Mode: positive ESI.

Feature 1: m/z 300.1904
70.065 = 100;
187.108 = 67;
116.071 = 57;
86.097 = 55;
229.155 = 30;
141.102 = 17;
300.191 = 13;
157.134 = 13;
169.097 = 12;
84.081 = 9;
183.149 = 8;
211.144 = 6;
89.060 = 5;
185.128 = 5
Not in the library, but it fragments like diprotin A (CCC(C)C(N)C(=O)N1CCCC1C(=O)NC(C(=O)O)C(C)CC) offset by -42.0470 = -C3H6. (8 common, 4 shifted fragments) Likely C14H25N3O4, observed as [M+H]+. Treat the relationship as a lead only. Retention 0.6 min.
Peaks:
- 70.065 C4H8N+
- 84.081 C5H10N+
- 86.097 C5H12N+
- 116.071 C5H10NO2+ loss of C9H16N2O2
- 141.102 C7H13N2O+ loss of C7H13NO3
- 169.097 C8H13N2O2+ loss of C6H13NO2
- 183.149 C10H19N2O+ loss of C4H7NO3
- 187.108 C8H15N2O3+ loss of C6H11NO
- 211.144 C11H19N2O2+ loss of C3H7NO2
- 229.155 C11H21N2O3+ loss of C3H5NO
- 300.191 C14H26N3O4+ precursor

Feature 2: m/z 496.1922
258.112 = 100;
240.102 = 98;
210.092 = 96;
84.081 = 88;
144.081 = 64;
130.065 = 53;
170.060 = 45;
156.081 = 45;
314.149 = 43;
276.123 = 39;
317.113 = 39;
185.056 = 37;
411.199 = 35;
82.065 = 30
Likely formula C22H29N3O10 ([M+H]+, ion C22H30N3O10+). Estimated probability 0.92. Retention 0.6 min.
Peaks:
- 82.065 C5H8N+
- 84.081 C5H10N+
- 130.065 C9H8N+
- 144.081 C10H10N+
- 156.081 C11H10N+
- 170.060 C11H8NO+
- 185.056 C7H9N2O4+
- 210.092 C14H12NO+
- 240.102 C15H14NO2+
- 258.112 C15H16NO3+
- 276.123 C15H18NO4+
- 314.149 C17H20N3O3+ loss of C5H10O7
- 317.113 C16H17N2O5+ loss of C6H13NO5
- 411.199 C19H29N3O7+•
Candidates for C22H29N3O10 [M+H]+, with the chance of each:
- 0.11 NC(Cc1cn(C2OC(CO)C(O)C(O)C2O)c2ccccc12)C(=O)NC(CCC(=O)O)C(=O)O (in silico)
- 0.89 other

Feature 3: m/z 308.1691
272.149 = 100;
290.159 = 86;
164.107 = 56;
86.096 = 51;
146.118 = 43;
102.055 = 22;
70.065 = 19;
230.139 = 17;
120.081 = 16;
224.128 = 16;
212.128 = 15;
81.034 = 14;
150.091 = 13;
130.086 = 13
Tentative composition C13H26NO7+. Estimated probability 0.52. Retention 0.6 min.
Peaks:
- 70.065 C4H8N+
- 81.034 C5H5O+
- 86.096 C5H12N+
- 102.055 C4H8NO2+
- 120.081 C8H10N+ loss of C5H16O7
- 130.086 C6H12NO2+ loss of C7H14O5
- 146.118 C7H16NO2+ loss of C6H10O5
- 150.091 C9H12NO+ loss of C4H14O6
- 164.107 C10H14NO+ loss of C3H12O6
- 212.128 C11H18NO3+ loss of C2H8O4
- 224.128 C12H18NO3+ loss of CH8O4
- 230.139 C11H20NO4+ loss of C2H6O3
- 272.149 C13H22NO5+ loss of 2 H2O
- 290.159 C13H24NO6+ loss of H2O

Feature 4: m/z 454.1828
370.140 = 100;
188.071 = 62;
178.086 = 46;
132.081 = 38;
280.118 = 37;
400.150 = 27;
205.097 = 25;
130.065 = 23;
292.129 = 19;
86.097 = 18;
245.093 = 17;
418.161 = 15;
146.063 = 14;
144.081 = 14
Likely formula C20H27N3O9 ([M+H]+, ion C20H28N3O9+). Likely class: Carboxylic acids and derivatives. Estimated probability 0.97. Retention 0.7 min.
Peaks:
- 86.097 C5H12N+
- 130.065 C9H8N+
- 132.081 C9H10N+
- 144.081 C10H10N+
- 178.086 C10H12NO2+
- 188.071 C11H10NO2+
- 205.097 C11H13N2O2+
- 245.093 C13H13N2O3+
- 280.118 C14H18NO5+ loss of C6H10N2O4
- 292.129 C14H18N3O4+ loss of C6H10O5
- 370.140 C19H20N3O5+ loss of CH8O4
- 400.150 C20H22N3O6+ loss of 3 H2O
- 418.161 C20H24N3O7+ loss of 2 H2O
Candidates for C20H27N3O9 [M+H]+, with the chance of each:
- 0.11 O=C(O)C(Cc1c[nH]c2ccccc12)NC(=O)C(CO)NCC(=O)C(O)C(O)C(O)CO (in silico)
- 0.03 O=C(O)C(Cc1c[nH]c2ccccc12)NC(=O)C(CO)NCC1(O)OC(CO)C(O)C1O (in silico)
- 0.86 other

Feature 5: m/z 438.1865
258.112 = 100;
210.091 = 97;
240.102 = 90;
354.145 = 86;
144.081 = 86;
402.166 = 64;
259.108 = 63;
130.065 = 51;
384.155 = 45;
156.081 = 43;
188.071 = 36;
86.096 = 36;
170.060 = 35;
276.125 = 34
Likely formula C20H27N3O8 ([M+H]+, ion C20H28N3O8+). Likely class: Carboxylic acids and derivatives. Estimated probability 0.98. Retention 0.7 min.
Peaks:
- 86.096 C5H12N+
- 130.065 C9H8N+
- 144.081 C10H10N+
- 156.081 C11H10N+
- 170.060 C11H8NO+
- 188.071 C11H10NO2+
- 210.091 C14H12NO+
- 240.102 C15H14NO2+ loss of C5H14N2O6
- 258.112 C15H16NO3+ loss of C5H12N2O5
- 259.108 C14H15N2O3+ loss of C6H13NO5
- 276.125 C18H16N2O+•
- 354.145 C19H20N3O4+ loss of CH8O4
- 384.155 C20H22N3O5+ loss of 3 H2O
- 402.166 C20H24N3O6+ loss of 2 H2O

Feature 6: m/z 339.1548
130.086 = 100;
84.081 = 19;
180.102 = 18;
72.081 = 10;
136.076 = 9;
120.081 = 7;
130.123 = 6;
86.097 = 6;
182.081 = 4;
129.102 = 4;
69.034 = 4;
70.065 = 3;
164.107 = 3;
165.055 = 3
Likely formula C16H22N2O6 ([M+H]+, ion C16H23N2O6+). Likely class: Carboxylic acids and derivatives. Estimated probability 0.92. Retention 0.8 min.
Peaks:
- 72.081 C4H10N+
- 84.081 C5H10N+
- 86.097 C5H12N+
- 120.081 C8H10N+
- 129.102 C6H13N2O+
- 130.086 C6H12NO2+
- 130.123 C7H16NO+
- 136.076 C8H10NO+
- 180.102 C10H14NO2+ loss of C6H9NO4
- 182.081 C9H12NO3+ loss of C7H11NO3

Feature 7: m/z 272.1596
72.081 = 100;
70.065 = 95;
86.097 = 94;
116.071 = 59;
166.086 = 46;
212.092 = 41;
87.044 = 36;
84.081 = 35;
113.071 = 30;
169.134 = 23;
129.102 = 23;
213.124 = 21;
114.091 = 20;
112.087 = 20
Tentative composition C12H22N3O4+. Likely class: Carboxylic acids and derivatives. Estimated probability 0.59. Retention 0.8 min.
Peaks:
- 70.065 C4H8N+
- 72.081 C4H10N+
- 84.081 C5H10N+ loss of C7H12N2O4
- 86.097 C5H12N+ loss of C7H10N2O4
- 87.044 C4H7O2+ loss of C8H15N3O2
- 112.087 C5H10N3+ loss of C7H12O4
- 113.071 C5H9N2O+ loss of C7H13NO3
- 114.091 C6H12NO+ loss of C6H10N2O3
- 116.071 C5H10NO2+ loss of C7H12N2O2
- 129.102 C6H13N2O+ loss of C6H9NO3
- 166.086 C9H12NO2+ loss of C3H10N2O2
- 169.134 C9H17N2O+ loss of C3H5NO3
- 212.092 C10H14NO4+ loss of C2H8N2
- 213.124 C10H17N2O3+ loss of C2H5NO
Candidates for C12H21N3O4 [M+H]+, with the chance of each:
- 0.07 Gly-Val-Pro, CC(C)C(NC(=O)CN)C(=O)N1CCCC1C(=O)O
- 0.06 Val-Gly-Pro, CC(C)C(N)C(=O)NCC(=O)N1CCCC1C(=O)O
- 0.03 CC(C)CC(NC(N)=O)C(=O)N1CCCC1C(=O)O (in silico)
- 0.84 other

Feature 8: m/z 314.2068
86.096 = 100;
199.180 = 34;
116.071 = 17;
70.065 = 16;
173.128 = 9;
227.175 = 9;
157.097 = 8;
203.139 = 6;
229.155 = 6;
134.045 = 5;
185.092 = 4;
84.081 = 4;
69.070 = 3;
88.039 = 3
Composition C15H28N3O4+; not identified further. This ion alone may not settle the call. Estimated probability 0.93. Retention 0.8 min.
Peaks:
- 70.065 C4H8N+
- 86.096 C5H12N+
- 116.071 C5H10NO2+ loss of C10H18N2O2
- 134.045 C4H8NO4+ loss of C11H20N2
- 157.097 C7H13N2O2+ loss of C8H15NO2
- 173.128 C8H17N2O2+ loss of C7H11NO2
- 199.180 C11H23N2O+ loss of C4H5NO3
- 203.139 C9H19N2O3+ loss of C6H9NO
- 227.175 C12H23N2O2+ loss of C3H5NO2
- 229.155 C11H21N2O3+ loss of C4H7NO

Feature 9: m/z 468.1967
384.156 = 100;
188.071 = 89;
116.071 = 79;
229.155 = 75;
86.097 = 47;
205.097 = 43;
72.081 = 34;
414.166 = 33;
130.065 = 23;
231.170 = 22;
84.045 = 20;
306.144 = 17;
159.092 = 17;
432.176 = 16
Likely formula C21H29N3O9 ([M+H]+, ion C21H30N3O9+). Likely class: Carboxylic acids and derivatives. Estimated probability 0.97. Retention 0.9 min.
Peaks:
- 72.081 C4H10N+
- 84.045 C4H6NO+
- 86.097 C5H12N+
- 116.071 C5H10NO2+
- 130.065 C9H8N+
- 159.092 C10H11N2+
- 188.071 C11H10NO2+
- 205.097 C11H13N2O2+
- 229.155 C11H21N2O3+
- 231.170 C11H23N2O3+
- 306.144 C15H20N3O4+ loss of C6H10O5
- 384.156 C20H22N3O5+ loss of CH8O4
- 414.166 C21H24N3O6+ loss of 3 H2O
- 432.176 C21H26N3O7+ loss of 2 H2O
Candidates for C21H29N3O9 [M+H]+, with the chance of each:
- 0.15 CC(O)C(NCC(=O)C(O)C(O)C(O)CO)C(=O)NC(Cc1c[nH]c2ccccc12)C(=O)O (in silico)
- 0.85 other

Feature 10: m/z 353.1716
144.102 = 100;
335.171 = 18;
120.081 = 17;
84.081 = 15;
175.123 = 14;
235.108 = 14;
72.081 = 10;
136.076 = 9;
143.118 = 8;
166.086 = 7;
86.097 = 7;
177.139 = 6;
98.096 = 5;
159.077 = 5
Likely formula C17H24N2O6 ([M+H]+, ion C17H25N2O6+). Likely class: Carboxylic acids and derivatives. Estimated probability 0.94. Retention 0.9 min.
Peaks:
- 72.081 C4H10N+
- 84.081 C5H10N+
- 86.097 C5H12N+
- 98.096 C6H12N+
- 120.081 C8H10N+
- 136.076 C8H10NO+
- 143.118 C7H15N2O+
- 144.102 C7H14NO2+
- 159.077 C6H11N2O3+ loss of C11H14O3
- 166.086 C9H12NO2+ loss of C8H13NO4
- 175.123 C11H15N2+ loss of C6H10O6
- 177.139 C11H17N2+ loss of C6H8O6
- 235.108 C12H15N2O3+ loss of C5H10O3

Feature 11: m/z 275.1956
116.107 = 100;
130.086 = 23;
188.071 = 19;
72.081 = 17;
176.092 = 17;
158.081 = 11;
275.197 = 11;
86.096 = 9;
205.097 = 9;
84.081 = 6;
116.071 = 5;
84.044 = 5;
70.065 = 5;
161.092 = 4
Likely formula C13H26N2O4 ([M+H]+, ion C13H27N2O4+). Likely class: Carboxylic acids and derivatives. Estimated probability 0.93. Retention 1.0 min.
Peaks:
- 70.065 C4H8N+
- 72.081 C4H10N+
- 84.044 C4H6NO+ loss of C9H21NO3
- 84.081 C5H10N+ loss of C8H17NO4
- 86.096 C5H12N+ loss of C8H15NO4
- 116.071 C5H10NO2+ loss of C8H17NO2
- 116.107 C6H14NO+ loss of C7H13NO3
- 130.086 C6H12NO2+ loss of C7H15NO2
- 158.081 C7H12NO3+ loss of C6H15NO
- 176.092 C7H14NO4+ loss of C6H13N
- 275.197 C13H27N2O4+ precursor

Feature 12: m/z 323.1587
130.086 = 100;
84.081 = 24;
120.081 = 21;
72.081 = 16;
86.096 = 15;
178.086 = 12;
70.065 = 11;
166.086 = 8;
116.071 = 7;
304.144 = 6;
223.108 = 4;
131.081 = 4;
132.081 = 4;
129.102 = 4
Level 3: related to the [M+H]+ ion of H-Leu-Phe-OH, CC(C)CC(N)C(=O)NC(Cc1ccccc1)C(=O)O, with +CO2 (+43.9898 Da). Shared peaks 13, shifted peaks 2. Formula C16H22N2O5, [M+H]+. The link is tentative. Retention 1.0 min.
Peaks:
- 70.065 C4H8N+
- 72.081 C4H10N+
- 84.081 C5H10N+
- 86.096 C5H12N+
- 116.071 C5H10NO2+
- 120.081 C8H10N+
- 129.102 C6H13N2O+ loss of C10H10O4
- 130.086 C6H12NO2+ loss of C10H11NO3
- 132.081 C9H10N+ loss of C7H13NO5
- 166.086 C9H12NO2+ loss of C7H11NO3

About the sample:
Organism or sample type: Homo sapiens
Acquired on: Q Exactive
Study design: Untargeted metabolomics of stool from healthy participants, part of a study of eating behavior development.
Extract: ethanol-water (9:1)
Clinical group: healthy
Material: stool
Method: C18 RP-UHPLC, Q Exactive, positive mode
Dataset: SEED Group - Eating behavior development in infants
Tags: Metabolomics
